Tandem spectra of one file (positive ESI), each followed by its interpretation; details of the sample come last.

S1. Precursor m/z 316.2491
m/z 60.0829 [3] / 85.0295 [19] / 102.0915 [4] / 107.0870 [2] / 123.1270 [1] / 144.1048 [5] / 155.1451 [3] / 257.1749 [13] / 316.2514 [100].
C17H33NO4, seen as [M+H]+: CAR 10:0. Class: acylcarnitine. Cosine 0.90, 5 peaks. Retention time: 33 s.
Fragment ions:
85.0295 C4H5O2+
257.1749 C14H25O4+ loss of C3H9N
316.2514 C17H34NO4+ precursor

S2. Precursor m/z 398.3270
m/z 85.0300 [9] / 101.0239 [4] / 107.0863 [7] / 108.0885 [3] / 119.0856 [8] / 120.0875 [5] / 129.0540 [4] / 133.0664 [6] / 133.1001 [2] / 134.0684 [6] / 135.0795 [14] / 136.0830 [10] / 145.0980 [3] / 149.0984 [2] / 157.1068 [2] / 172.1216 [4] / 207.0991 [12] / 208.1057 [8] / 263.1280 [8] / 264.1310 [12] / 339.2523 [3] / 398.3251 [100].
Level 3: CAR 16:1 | C23H43NO4 | [M+H]+. Retention time: 74 s.
Fragment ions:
85.0300 C4H5O2+
101.0239 C4H5O3+
107.0863 C8H11+
119.0856 C9H11+
129.0540 C6H9O3+
133.0664 C9H9O+
133.1001 C10H13+
135.0795 C9H11O+
339.2523 C20H35O4+ loss of C3H9N
398.3251 C23H44NO4+ precursor

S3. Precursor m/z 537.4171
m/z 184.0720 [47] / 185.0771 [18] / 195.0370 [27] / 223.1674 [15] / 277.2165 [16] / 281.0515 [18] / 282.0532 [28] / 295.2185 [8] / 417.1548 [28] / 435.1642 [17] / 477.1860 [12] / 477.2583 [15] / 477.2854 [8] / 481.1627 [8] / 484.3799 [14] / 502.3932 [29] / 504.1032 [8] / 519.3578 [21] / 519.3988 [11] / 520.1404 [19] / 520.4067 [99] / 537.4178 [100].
Unassigned. Retention time: 144 s.

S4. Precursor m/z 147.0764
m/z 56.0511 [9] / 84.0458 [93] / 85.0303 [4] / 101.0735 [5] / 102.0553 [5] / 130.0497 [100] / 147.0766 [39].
[M+H]+, C5H10N2O3, N=C(O)CCC(N)C(=O)O, Glutamine [level 2] No standard was run, so an isomer is possible. (Carboxylic acids and derivatives). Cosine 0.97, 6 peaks. Retention time: 23 s.
Fragment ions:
56.0511 C3H6N+ loss of C2H5NO3
84.0458 C4H6NO+ loss of CH5NO2
102.0553 C4H8NO2+ loss of CH3NO
130.0497 C5H8NO3+ loss of NH3
147.0766 C5H11N2O3+ precursor

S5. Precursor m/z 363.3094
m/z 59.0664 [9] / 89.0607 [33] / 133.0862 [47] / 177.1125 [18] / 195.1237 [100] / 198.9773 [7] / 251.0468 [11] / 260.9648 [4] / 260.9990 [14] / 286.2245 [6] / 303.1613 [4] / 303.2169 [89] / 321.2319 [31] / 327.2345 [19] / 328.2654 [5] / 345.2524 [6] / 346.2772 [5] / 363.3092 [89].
Likely formula C20H42O5 ([M+H]+, ion C20H43O5+). Class: Organooxygen compounds. Retention time: 115 s.
Chance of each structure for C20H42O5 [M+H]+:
3,6,9,12-Tetraoxatetracosan-1-ol, CCCCCCCCCCCCOCCOCCOCCOCCO, p=49%
not listed, p=51%
Fragment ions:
195.1237 C8H19O5+ loss of C12H24
363.3092 C20H43O5+ precursor

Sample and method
Source: Homo sapiens
Time: 3 months
Material: serum
Treatment: aromatase inhibitor therapy
Method: positive mode
Clinical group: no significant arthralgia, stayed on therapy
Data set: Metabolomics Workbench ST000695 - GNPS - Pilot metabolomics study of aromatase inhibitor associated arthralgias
